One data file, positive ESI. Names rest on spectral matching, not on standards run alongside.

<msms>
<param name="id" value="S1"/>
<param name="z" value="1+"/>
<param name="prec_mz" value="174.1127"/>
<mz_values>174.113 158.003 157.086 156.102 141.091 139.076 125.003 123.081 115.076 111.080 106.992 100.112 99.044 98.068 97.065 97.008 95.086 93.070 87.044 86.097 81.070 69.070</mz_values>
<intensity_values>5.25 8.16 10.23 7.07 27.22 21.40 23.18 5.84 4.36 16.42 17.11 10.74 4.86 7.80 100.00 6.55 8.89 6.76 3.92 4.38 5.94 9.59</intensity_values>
<ion>"precursor" "" "C8H13O3+ (loss of NH3)" "C8H14NO2+ (loss of H2O)" "" "C8H11O2+ (loss of H2O + NH3)" "" "" "C6H11O2+ (loss of C2H5NO)" "C7H11O+ (loss of CH5NO2)" "" "" "C5H7O2+ (loss of C3H9NO)" "" "C6H9O+ (loss of C2H7NO2)" "" "C7H11+ (loss of CH5NO3)" "C7H9+ (loss of CH7NO3)" "" "" "C6H9+ (loss of C2H7NO3)" "C5H9+"</ion>
</msms>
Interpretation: Composition C8H16NO3+; not identified further. Estimated probability 1.00. Eluted at 77 s.

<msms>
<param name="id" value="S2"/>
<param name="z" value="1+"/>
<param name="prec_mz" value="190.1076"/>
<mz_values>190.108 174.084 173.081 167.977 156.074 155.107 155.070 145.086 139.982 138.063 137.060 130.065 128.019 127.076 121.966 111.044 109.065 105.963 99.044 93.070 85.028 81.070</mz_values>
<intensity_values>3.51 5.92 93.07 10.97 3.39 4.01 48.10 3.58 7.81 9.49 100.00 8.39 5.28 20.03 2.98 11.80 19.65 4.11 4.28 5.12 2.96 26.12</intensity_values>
<ion>"precursor" "" "C8H13O4+ (loss of NH3)" "" "" "" "C8H11O3+ (loss of H2O + NH3)" "" "" "" "C8H9O2+ (loss of 2 H2O + NH3)" "" "" "C7H11O2+ (loss of CH5NO2)" "" "C6H7O2+ (loss of C2H9NO2)" "C7H9O+ (loss of CH7NO3)" "" "C5H7O2+ (loss of C3H9NO2)" "C7H9+ (loss of CH7NO4)" "" "C6H9+"</ion>
</msms>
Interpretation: C8H16NO4+; most likely C8H12O4 as [M+NH4]+. No structure assigned. Estimated probability 0.96. Eluted at 81 s.

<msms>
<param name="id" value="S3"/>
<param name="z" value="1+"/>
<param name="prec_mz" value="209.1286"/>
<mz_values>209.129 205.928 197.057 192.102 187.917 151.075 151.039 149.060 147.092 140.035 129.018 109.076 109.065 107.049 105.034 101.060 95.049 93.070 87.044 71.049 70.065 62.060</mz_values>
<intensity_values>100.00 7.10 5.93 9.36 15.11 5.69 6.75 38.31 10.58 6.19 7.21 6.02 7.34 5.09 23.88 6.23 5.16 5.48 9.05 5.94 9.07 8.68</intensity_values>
<ion>"precursor" "" "" "C11H14NO2+ (loss of NH3)" "" "C9H11O2+ (loss of C2H6N2)" "" "C9H9O2+ (loss of C2H8N2)" "C9H11N2+ (loss of C2H6O2)" "" "" "C6H9N2+" "C7H9O+" "C7H7O+" "C7H5O+" "C5H9O2+" "C6H7O+" "C7H9+" "C4H7O2+" "C4H7O+" "C4H8N+" "C2H8NO+"</ion>
</msms>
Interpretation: Composition C11H17N2O2+; not identified further. Estimated probability 0.98. Eluted at 73 s.

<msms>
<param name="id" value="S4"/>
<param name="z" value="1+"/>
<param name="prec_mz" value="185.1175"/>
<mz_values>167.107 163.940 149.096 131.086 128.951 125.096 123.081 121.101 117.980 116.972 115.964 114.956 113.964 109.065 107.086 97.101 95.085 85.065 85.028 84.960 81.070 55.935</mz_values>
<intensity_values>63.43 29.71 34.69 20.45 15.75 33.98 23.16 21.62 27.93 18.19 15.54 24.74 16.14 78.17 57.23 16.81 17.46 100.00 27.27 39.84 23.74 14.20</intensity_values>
<ion>"C10H15O2+ (loss of H2O)" "" "C10H13O+ (loss of 2 H2O)" "C10H11+ (loss of 3 H2O)" "" "C8H13O+ (loss of C2H4O2)" "C8H11O+ (loss of C2H6O2)" "C9H13+ (loss of CH2O2 + H2O)" "" "" "" "" "" "C7H9O+ (loss of C3H8O2)" "C8H11+ (loss of C2H6O3)" "C7H13+ (loss of C3H4O3)" "C7H11+ (loss of C3H6O3)" "C5H9O+" "C4H5O2+" "" "C6H9+" ""</ion>
</msms>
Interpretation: Composition C10H17O3+; not identified further. Estimated probability 0.95. Eluted at 91 s.

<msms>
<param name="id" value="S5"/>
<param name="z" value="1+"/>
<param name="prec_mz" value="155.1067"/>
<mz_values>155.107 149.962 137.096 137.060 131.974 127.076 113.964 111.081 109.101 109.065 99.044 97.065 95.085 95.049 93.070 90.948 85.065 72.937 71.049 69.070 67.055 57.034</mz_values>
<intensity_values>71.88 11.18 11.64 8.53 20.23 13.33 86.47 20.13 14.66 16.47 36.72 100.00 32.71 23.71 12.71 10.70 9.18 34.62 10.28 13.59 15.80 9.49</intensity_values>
<ion>"precursor" "" "C9H13O+ (loss of H2O)" "" "" "C7H11O2+ (loss of C2H4)" "" "C7H11O+ (loss of C2H4O)" "C8H13+ (loss of CH2O2)" "C7H9O+ (loss of C2H6O)" "C5H7O2+ (loss of C4H8)" "C6H9O+ (loss of C3H6O)" "C7H11+ (loss of C2H4O2)" "C6H7O+ (loss of C3H8O)" "C7H9+ (loss of C2H6O2)" "" "C5H9O+ (loss of C4H6O)" "" "C4H7O+ (loss of C5H8O)" "C5H9+ (loss of C4H6O2)" "C5H7+ (loss of C4H8O2)" "C3H5O+ (loss of C6H10O)"</ion>
</msms>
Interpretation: C9H15O2+; most likely C9H14O2 as [M+H]+. No structure assigned. Estimated probability 0.97. Eluted at 78 s.

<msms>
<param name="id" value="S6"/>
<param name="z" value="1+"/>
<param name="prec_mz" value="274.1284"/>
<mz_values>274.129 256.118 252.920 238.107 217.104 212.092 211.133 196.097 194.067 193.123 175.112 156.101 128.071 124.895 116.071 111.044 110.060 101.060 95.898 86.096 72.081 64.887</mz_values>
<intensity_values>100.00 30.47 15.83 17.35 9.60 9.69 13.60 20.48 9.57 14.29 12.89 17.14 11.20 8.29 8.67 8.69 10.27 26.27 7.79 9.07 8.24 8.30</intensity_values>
<ion>"precursor" "C12H18NO5+ (loss of H2O)" "" "C12H16NO4+ (loss of 2 H2O)" "" "C10H14NO4+ (loss of C2H6O2)" "" "C10H14NO3+ (loss of C2H6O3)" "C6H12NO6+ (loss of C6H8)" "" "" "C8H14NO2+" "C6H10NO2+" "" "C5H10NO2+" "C6H7O2+" "C6H8NO+" "C5H9O2+" "" "C5H12N+" "C4H10N+" ""</ion>
</msms>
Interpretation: Ion formula probably C12H20NO6+. Estimated probability 0.81. Eluted at 66 s.
Structure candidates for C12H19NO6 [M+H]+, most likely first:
Mycosporine-GABA, COC1=C(NCCCC(=O)O)CC(O)(CO)CC1=O, p=14%
O=C1C=C(NC2C(O)OC(CO)C(O)C2O)CCC1, p=4%
OC1C=CC(NC2C=CC(O)C(O)C2O)C(O)C1O, p=4%
none of these, p=78%

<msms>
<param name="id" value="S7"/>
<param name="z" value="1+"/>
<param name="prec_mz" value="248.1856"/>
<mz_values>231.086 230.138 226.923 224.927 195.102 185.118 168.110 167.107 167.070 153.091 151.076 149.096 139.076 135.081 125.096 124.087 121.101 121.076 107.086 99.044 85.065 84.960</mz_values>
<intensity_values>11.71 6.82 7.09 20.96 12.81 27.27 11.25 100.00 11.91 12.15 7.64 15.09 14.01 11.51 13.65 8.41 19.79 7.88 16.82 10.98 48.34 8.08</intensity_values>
<ion>"" "" "" "" "" "C10H17O3+ (loss of C2H9NO)" "" "C10H15O2+ (loss of C2H11NO2)" "" "C9H13O2+ (loss of C3H13NO2)" "" "C10H13O+ (loss of C2H13NO3)" "" "C9H11O+" "C8H13O+" "" "C9H13+" "" "C8H11+" "C5H7O2+" "C5H9O+" ""</ion>
</msms>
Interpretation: C12H26NO4+; most likely C12H22O4 as [M+NH4]+. No structure assigned. Estimated probability 0.92. Eluted at 88 s.

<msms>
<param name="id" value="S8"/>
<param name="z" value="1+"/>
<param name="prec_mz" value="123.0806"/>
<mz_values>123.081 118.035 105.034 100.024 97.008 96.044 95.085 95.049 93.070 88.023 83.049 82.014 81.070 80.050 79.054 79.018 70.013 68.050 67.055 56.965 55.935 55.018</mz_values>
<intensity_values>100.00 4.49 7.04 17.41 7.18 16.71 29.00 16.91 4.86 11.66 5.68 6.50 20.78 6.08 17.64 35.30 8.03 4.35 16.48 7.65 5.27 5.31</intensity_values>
<ion>"precursor" "" "" "" "" "" "C7H11+ (loss of CO)" "C6H7O+ (loss of C2H4)" "C7H9+ (loss of CH2O)" "" "C5H7O+ (loss of C3H4)" "" "C6H9+ (loss of C2H2O)" "" "C6H7+ (loss of C2H4O)" "C5H3O+ (loss of C3H8)" "" "" "C5H7+ (loss of C3H4O)" "" "" "C3H3O+ (loss of C5H8)"</ion>
</msms>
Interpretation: C8H11O+; most likely C8H10O as [M+H]+. No structure assigned. Estimated probability 0.92. Eluted at 67 s.

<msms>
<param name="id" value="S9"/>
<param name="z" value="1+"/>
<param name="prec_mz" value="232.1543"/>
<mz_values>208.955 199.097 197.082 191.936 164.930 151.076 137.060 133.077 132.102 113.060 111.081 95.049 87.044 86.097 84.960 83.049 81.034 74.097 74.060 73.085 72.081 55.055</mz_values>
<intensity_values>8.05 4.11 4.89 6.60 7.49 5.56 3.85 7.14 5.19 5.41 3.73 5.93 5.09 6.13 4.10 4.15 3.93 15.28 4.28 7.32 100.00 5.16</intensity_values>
<ion>"" "" "" "" "" "C9H11O2+ (loss of C2H11NO2)" "" "" "C6H14NO2+" "C6H9O2+" "" "C6H7O+" "C4H7O2+" "C5H12N+" "" "C5H7O+" "" "C4H12N+" "C3H8NO+" "" "C4H10N+" "C4H7+"</ion>
</msms>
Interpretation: Composition C11H22NO4+; not identified further. Estimated probability 1.00. Eluted at 72 s.

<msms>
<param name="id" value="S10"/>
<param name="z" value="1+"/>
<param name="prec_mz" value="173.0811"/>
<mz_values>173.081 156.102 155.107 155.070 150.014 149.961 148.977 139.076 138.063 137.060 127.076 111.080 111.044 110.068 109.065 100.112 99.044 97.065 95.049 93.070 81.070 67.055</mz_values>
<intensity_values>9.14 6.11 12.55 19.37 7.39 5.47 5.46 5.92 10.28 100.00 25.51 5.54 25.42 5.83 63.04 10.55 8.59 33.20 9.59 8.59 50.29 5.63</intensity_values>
<ion>"precursor" "" "" "C8H11O3+ (loss of H2O)" "" "" "" "" "" "C8H9O2+ (loss of 2 H2O)" "C7H11O2+ (loss of CH2O2)" "C7H11O+ (loss of CH2O3)" "C6H7O2+ (loss of C2H6O2)" "" "C7H9O+ (loss of CH2O2 + H2O)" "" "C5H7O2+ (loss of C3H6O2)" "C6H9O+ (loss of C2H4O3)" "C6H7O+ (loss of C2H6O3)" "C7H9+ (loss of CH4O4)" "C6H9+ (loss of C2H4O4)" "C5H7+"</ion>
</msms>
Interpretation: Composition C8H13O4+; not identified further. Estimated probability 1.00. Eluted at 81 s.

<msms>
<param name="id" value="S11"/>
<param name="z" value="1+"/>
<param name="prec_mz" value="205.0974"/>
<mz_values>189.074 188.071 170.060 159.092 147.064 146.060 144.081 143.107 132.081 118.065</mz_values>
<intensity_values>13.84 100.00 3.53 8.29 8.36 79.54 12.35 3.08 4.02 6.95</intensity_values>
<ion>"" "C11H10NO2+ (loss of NH3)" "C11H8NO+ (loss of H2O + NH3)" "C10H11N2+ (loss of CH2O2)" "" "C9H8NO+ (loss of C2H5NO)" "C10H10N+ (loss of CH3NO2)" "" "C9H10N+ (loss of C2H3NO2)" "C8H8N+ (loss of C3H5NO2)"</ion>
</msms>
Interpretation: Tryptophan, C11H12N2O2, [M+H]+, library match (level 2). SMILES NC(Cc1c[nH]c2ccccc12)C(=O)O Could also be O=C(O)CNCc1c[nH]c2ccccc12. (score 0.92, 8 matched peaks). Eluted at 61 s.

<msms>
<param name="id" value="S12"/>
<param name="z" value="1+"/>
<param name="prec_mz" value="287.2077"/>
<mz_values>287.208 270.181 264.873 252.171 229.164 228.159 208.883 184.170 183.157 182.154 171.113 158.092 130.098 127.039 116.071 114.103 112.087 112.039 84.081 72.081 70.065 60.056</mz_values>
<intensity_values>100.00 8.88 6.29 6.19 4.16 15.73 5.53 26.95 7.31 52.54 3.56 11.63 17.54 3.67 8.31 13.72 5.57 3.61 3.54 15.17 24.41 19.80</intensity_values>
<ion>"precursor" "C13H24N3O3+ (loss of NH3)" "" "C13H22N3O2+ (loss of H2O + NH3)" "" "C12H22NO3+ (loss of CH5N3)" "" "C11H22NO+" "" "C11H20NO+" "C8H15N2O2+" "C6H12N3O2+" "C5H12N3O+" "C6H7O3+" "C5H10NO2+" "C5H12N3+" "C5H10N3+" "C5H6NO2+" "C5H10N+" "C4H10N+" "C4H8N+" ""</ion>
</msms>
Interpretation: C13H27N4O3+; most likely C13H26N4O3 as [M+H]+. No structure assigned. Likely class: Carboxylic acids and derivatives. Estimated probability 0.97. Eluted at 63 s.

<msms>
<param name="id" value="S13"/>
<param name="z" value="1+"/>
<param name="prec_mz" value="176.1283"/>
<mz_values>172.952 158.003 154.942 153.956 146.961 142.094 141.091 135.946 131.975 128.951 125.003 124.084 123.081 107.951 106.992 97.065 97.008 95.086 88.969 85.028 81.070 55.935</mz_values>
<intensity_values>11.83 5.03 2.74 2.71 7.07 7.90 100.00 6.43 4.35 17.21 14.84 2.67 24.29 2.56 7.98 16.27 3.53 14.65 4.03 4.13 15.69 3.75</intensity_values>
<ion>"" "" "" "" "" "" "C8H13O2+ (loss of H2O + NH3)" "" "" "" "" "" "C8H11O+ (loss of 2 H2O + NH3)" "" "" "C6H9O+ (loss of C2H9NO2)" "" "C7H11+ (loss of CH7NO3)" "" "C4H5O2+ (loss of C4H13NO)" "C6H9+ (loss of C2H9NO3)" ""</ion>
</msms>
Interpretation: C8H18NO3+; most likely C8H14O3 as [M+NH4]+. No structure assigned. Estimated probability 0.94. Eluted at 87 s.
Structure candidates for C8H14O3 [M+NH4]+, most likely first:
5-ethyl-5-[(1R)-1-hydroxyethyl]oxolan-2-one, CCC1(C(C)O)CCC(=O)O1, p=5%
4-ethyl-5-oxohexanoic acid, CCC(CCC(=O)O)C(C)=O, p=5%
6-(1-hydroxyethyl)-5-methyloxan-2-one, CC(O)C1OC(=O)CCC1C, p=4%
none of these, p=86%

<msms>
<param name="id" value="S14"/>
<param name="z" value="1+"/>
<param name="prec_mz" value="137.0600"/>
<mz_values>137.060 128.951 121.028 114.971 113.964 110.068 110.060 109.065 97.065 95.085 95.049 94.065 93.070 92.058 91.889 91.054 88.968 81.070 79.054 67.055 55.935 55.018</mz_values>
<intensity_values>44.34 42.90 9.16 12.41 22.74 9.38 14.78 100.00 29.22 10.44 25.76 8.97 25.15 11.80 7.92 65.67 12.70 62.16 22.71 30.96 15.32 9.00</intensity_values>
<ion>"precursor" "" "C7H5O2+ (loss of CH4)" "" "" "" "" "C7H9O+ (loss of CO)" "" "" "C6H7O+ (loss of C2H2O)" "" "C7H9+ (loss of CO2)" "" "" "C7H7+ (loss of CH2O2)" "" "C6H9+ (loss of C2O2)" "C6H7+ (loss of C2H2O2)" "C5H7+ (loss of C3H2O2)" "" "C3H3O+ (loss of C5H6O)"</ion>
</msms>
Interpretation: Composition C8H9O2+; not identified further. Estimated probability 1.00. Eluted at 91 s.

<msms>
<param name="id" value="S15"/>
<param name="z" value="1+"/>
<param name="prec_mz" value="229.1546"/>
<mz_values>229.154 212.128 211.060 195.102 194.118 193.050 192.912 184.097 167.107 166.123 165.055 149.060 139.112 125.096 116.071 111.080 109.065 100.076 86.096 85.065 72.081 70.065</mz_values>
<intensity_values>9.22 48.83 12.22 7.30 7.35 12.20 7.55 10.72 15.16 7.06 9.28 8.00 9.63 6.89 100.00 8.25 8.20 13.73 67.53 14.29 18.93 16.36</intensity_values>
<ion>"precursor" "C11H18NO3+ (loss of NH3)" "" "" "C11H16NO2+ (loss of H2O + NH3)" "" "" "C9H14NO3+ (loss of C2H7N)" "C10H15O2+ (loss of CH6N2O)" "C10H16NO+ (loss of CH5NO2)" "" "" "C9H15O+ (loss of C2H6N2O2)" "C8H13O+" "C5H10NO2+" "C7H11O+" "C7H9O+" "C5H10NO+" "C5H12N+" "C5H9O+" "C4H10N+" "C4H8N+"</ion>
</msms>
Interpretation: C11H21N2O3+; most likely C11H20N2O3 as [M+H]+. No structure assigned. Estimated probability 0.91. Eluted at 76 s.

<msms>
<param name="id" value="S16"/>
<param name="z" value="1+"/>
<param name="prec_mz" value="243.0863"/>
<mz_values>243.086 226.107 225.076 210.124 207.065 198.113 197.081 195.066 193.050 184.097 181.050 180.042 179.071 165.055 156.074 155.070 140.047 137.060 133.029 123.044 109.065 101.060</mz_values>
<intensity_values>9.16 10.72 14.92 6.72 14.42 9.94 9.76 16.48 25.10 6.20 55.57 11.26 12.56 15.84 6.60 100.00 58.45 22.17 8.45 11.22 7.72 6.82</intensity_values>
<ion>"precursor" "" "C11H13O5+ (loss of H2O)" "" "C11H11O4+ (loss of 2 H2O)" "" "C10H13O4+ (loss of CH2O2)" "C10H11O4+ (loss of CH4O2)" "C10H9O4+ (loss of CH6O2)" "" "C9H9O4+ (loss of C2H6O2)" "C9H8O4+•" "C10H11O3+ (loss of CH2O2 + H2O)" "C9H9O3+ (loss of C2H6O3)" "" "C8H11O3+ (loss of C3H4O3)" "C7H8O3+•" "C8H9O2+" "C8H5O2+" "C7H7O2+" "C7H9O+" "C5H9O2+"</ion>
</msms>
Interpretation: C11H15O6+; most likely C11H14O6 as [M+H]+. No structure assigned. Estimated probability 0.95. Eluted at 75 s.
Structure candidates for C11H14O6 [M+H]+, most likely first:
2,3-dihydroxy-1-(4-hydroxy-3,5-dimethoxyphenyl)propan-1-one, COc1cc(C(=O)C(O)CO)cc(OC)c1O, p=48%
methyl 2-hydroxy-2-(4-hydroxy-3,5-dimethoxyphenyl)acetate, COC(=O)C(O)c1cc(OC)c(O)c(OC)c1, p=4%
none of these, p=48%

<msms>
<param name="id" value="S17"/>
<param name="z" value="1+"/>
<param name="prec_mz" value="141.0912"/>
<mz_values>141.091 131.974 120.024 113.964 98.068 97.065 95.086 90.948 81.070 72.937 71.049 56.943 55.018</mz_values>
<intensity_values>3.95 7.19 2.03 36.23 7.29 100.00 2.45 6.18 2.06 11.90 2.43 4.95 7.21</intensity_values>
<ion>"precursor" "" "" "" "" "C6H9O+ (loss of C2H4O)" "" "" "" "" "" "" "C3H3O+ (loss of C5H10O)"</ion>
</msms>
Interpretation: Composition C8H13O2+; not identified further. Estimated probability 1.00. Eluted at 68 s.
Structure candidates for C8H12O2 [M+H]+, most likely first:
ethenyl hex-2-enoate, C=COC(=O)C=CCCC, p=23%
6-ethenoxyhex-1-en-3-one, C=COCCCC(=O)C=C, p=7%
CCCC=CC(=O)CC=O (in silico), p=5%
5-oxooct-6-enal, CC=CC(=O)CCCC=O, p=4%
ethenyl 4-methylpent-2-enoate, C=COC(=O)C=CC(C)C, p=4%
none of these, p=57%

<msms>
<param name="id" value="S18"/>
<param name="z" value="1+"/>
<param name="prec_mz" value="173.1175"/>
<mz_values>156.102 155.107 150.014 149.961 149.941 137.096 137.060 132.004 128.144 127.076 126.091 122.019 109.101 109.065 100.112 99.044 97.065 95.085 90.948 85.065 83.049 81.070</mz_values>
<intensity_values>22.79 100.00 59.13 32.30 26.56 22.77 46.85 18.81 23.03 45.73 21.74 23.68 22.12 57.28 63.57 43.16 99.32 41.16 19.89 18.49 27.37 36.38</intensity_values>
<ion>"" "C9H15O2+ (loss of H2O)" "" "" "" "C9H13O+ (loss of 2 H2O)" "" "" "" "C7H11O2+ (loss of C2H6O)" "" "" "C8H13+ (loss of CH2O2 + H2O)" "C7H9O+ (loss of C2H8O2)" "" "C5H7O2+ (loss of C4H10O)" "C6H9O+ (loss of C3H8O2)" "C7H11+ (loss of C2H6O3)" "" "C5H9O+ (loss of C4H8O2)" "C5H7O+ (loss of C4H10O2)" "C6H9+ (loss of C3H8O3)"</ion>
</msms>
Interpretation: C9H17O3+; most likely C9H16O3 as [M+H]+. No structure assigned. Estimated probability 0.94. Eluted at 95 s.

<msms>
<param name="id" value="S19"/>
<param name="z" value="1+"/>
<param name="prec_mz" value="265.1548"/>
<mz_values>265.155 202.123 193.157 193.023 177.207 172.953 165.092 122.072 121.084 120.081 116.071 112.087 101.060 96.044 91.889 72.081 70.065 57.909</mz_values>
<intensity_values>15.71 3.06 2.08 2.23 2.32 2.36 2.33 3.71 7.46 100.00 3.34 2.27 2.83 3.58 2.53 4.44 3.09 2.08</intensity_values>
<ion>"precursor" "" "" "" "" "" "" "" "" "C8H10N+" "" "" "" "" "" "C4H10N+" "" ""</ion>
</msms>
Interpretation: C14H21N2O3+; most likely C14H20N2O3 as [M+H]+. No structure assigned. Likely class: Carboxylic acids and derivatives. Estimated probability 0.96. Eluted at 89 s.
Structure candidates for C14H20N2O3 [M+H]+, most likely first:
Phenylalanylvaline, CC(C)C(NC(=O)C(N)Cc1ccccc1)C(=O)O, p=9%
CC(C)C(NC(=O)CNCc1ccccc1)C(=O)O, p=5%
none of these, p=86%

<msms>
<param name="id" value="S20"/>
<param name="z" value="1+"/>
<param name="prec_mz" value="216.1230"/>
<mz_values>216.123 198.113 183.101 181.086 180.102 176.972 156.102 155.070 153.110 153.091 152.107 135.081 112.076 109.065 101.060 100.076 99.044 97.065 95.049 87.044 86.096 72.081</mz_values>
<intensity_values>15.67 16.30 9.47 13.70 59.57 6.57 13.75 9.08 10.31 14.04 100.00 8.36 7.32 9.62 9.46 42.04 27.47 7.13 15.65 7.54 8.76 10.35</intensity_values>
<ion>"precursor" "C10H16NO3+ (loss of H2O)" "" "C10H13O3+ (loss of H2O + NH3)" "C10H14NO2+ (loss of 2 H2O)" "" "C8H14NO2+ (loss of C2H4O2)" "C8H11O3+ (loss of C2H7NO)" "" "C9H13O2+ (loss of CH5NO2)" "C9H14NO+ (loss of CH2O2 + H2O)" "C9H11O+ (loss of CH7NO3)" "C6H10NO+" "C7H9O+" "C5H9O2+" "C5H10NO+" "C5H7O2+" "C6H9O+" "C6H7O+" "C4H7O2+" "C5H12N+" "C4H10N+"</ion>
</msms>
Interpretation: Composition C10H18NO4+; not identified further. Estimated probability 1.00. Eluted at 64 s.

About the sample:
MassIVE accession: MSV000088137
